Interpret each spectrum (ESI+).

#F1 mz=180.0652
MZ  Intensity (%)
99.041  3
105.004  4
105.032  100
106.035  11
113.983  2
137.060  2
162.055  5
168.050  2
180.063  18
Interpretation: Composition C9H10NO3+; not identified further. Likely class: Benzene and substituted derivatives. Retention 1.5 min.

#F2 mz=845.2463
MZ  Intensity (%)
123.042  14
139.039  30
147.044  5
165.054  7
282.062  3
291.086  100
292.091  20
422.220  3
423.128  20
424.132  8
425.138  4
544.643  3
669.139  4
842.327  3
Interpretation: Assigned ions: 669.139 C32H29O16+, 423.128 C20H23O10+, 291.086 C15H15O6+, 165.054 C9H9O3+, 139.039 C7H7O3+. Composition C40H45O20+; not identified further. Likely class: Flavonoids. Retention 1.6 min.
Ranked candidates for C20H22O10 [2M+H]+: Oc1ccc(C2Oc3cc(OC4OCC(O)C(O)C4O)cc(O)c3CC2O)cc1O (0.30); OCC1OC(Oc2cc(O)c3c(c2)OC(c2ccc(O)c(O)c2)C(O)C3)C(O)C1O (0.08); other (0.62)

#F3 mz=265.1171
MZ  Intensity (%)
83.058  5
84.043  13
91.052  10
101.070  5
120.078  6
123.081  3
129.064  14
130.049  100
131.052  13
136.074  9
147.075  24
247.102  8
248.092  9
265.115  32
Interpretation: Losses: C5H7NO3 (pyroglutamic acid) to 136.074. Level 2: Phenylacetylglutamine | C13H16N2O4 | [M+H]+ | C(C(=O)NC(CCC(N)=O)C(=O)O)c1ccccc1. Compound class: Organic acids and derivatives > Carboxylic acids and derivatives. Retention 1.7 min.

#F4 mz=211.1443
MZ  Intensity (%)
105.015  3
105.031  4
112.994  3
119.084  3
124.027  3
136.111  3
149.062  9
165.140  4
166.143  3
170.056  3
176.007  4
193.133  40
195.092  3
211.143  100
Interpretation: Fragments: 193.133 C11H17N2O+, 136.111 C9H14N+, 119.084 C9H11+. Composition C11H19N2O2+; not identified further. Retention 1.8 min.

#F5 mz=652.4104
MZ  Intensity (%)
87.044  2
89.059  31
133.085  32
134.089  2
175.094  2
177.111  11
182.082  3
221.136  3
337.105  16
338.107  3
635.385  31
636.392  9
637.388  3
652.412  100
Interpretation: Main product ions: 221.136 C10H21O5+, 177.111 C8H17O4+, 133.085 C6H13O3+, 89.059 C4H9O2+. C28H58O15, [M+NH4]+: HO-PEG14-OH or an isomer (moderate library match). OCCOCCOCCOCCOCCOCCOCCOCCOCCOCCOCCOCCOCCOCCO. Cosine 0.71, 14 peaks. Retention 2.9 min.

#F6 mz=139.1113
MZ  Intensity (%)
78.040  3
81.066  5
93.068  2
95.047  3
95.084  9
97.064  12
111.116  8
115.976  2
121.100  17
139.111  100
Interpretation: Fragments: 121.100 C9H13+, 97.064 C6H9O+. Composition C9H15O+; not identified further. Retention 3.0 min.

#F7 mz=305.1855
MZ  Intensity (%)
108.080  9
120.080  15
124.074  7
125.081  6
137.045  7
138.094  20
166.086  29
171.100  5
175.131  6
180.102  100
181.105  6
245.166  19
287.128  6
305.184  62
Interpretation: Assigned ions: 180.102 C10H14NO2+, 166.086 C9H12NO2+, 120.080 C8H10N+, 108.080 C7H10N+. Composition C17H25N2O3+; not identified further. Retention 3.1 min.

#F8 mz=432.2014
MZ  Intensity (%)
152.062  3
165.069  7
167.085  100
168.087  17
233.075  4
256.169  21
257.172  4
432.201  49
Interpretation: Losses: C6H8O6 (an anhydro-hexuronic acid) to 256.169. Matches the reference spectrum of Diphenhydramine N-glucuronide. Formula C23H30NO7, ion [M]+, structure C[N+](C)(CCOC(c1ccccc1)c1ccccc1)C1OC(C(=O)O)C(O)C(O)C1O. Class: Organooxygen compounds. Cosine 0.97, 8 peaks. Retention 3.2 min.

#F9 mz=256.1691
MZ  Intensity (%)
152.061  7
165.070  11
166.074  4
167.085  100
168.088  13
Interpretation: Composition C17H22NO+; not identified further. Likely class: Benzene and substituted derivatives. Retention 3.4 min.

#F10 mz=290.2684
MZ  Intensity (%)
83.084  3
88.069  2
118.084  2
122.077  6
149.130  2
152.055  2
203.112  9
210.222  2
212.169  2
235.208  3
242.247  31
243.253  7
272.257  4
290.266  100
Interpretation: Fragment formulas: 272.257 C16H34NO2+, 242.247 C15H32NO+, 83.084 C6H11+. Composition C16H36NO3+; not identified further. Retention 4.6 min.

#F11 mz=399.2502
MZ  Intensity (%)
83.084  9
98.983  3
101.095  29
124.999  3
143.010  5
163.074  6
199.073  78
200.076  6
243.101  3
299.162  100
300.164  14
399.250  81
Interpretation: Fragment formulas: 299.162 C12H28O6P+, 199.073 C6H16O5P+, 143.010 C2H8O5P+, 124.999 C2H6O4P+, 101.095 C6H13O+, 98.983 H4O4P+. Putatively Tri(butoxyethyl)phosphate (C18H39O7P, [M+H]+): CCCCOCCOP(=O)(OCCOCCCC)OCCOCCCC. Class: Organic acids and derivatives / Organic phosphoric acids and derivatives. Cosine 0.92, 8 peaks. Retention 6.0 min.

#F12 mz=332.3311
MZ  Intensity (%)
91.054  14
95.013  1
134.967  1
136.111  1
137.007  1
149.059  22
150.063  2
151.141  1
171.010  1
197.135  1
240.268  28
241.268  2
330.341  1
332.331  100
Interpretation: Main product ions: 240.268 C16H34N+, 136.111 C9H14N+, 91.054 C7H7+. Composition C23H42N+; not identified further. Likely class: Benzene and substituted derivatives. Retention 6.2 min.

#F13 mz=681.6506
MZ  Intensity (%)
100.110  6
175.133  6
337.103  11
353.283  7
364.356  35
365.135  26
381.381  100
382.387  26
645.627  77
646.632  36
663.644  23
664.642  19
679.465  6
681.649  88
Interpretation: Fragments: 645.627 C42H81N2O2+, 381.381 C24H49N2O+, 364.356 C24H46NO+, 353.283 C25H37O+. C42H85N2O4+; most likely C42H84N2O4 as [M+H]+. No structure assigned. Likely class: Fatty Acyls. Retention 8.2 min.
Ranked candidates for C42H84N2O4 [M+H]+: CCCCCCC(O)CCCCCCCCCCC(=O)NCCCCCCNC(=O)CCCCCCCCCCC(O)CCCCCC (0.51); CCCCCCCCC(O)CCCCCCCCC(=O)NCCCCCCNC(=O)CCCCCCCCC(O)CCCCCCCC (0.04); other (0.45)

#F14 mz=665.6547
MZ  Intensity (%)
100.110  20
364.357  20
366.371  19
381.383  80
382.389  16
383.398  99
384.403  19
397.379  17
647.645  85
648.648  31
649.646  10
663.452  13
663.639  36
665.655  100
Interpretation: Assigned ions: 383.398 C24H51N2O+, 381.383 C24H49N2O+, 364.357 C24H46NO+. C42H85N2O3+; most likely C42H84N2O3 as [M+H]+. No structure assigned. Likely class: Fatty Acyls. Retention 9.8 min.
Ranked candidates for C42H84N2O3 [M+H]+: CCCCCCCCCCCCCCCCCC(=O)NCCCCCCNC(=O)CCCCCCCCCCC(O)CCCCCC (in silico) (0.19); other (0.81)

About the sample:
Species: Homo sapiens
Instrument: maXis
Preparation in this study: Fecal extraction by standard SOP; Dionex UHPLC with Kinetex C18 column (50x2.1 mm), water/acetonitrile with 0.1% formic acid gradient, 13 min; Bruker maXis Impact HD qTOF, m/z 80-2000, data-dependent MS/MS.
Material: feces
Dataset: Danone fermentation study
MassIVE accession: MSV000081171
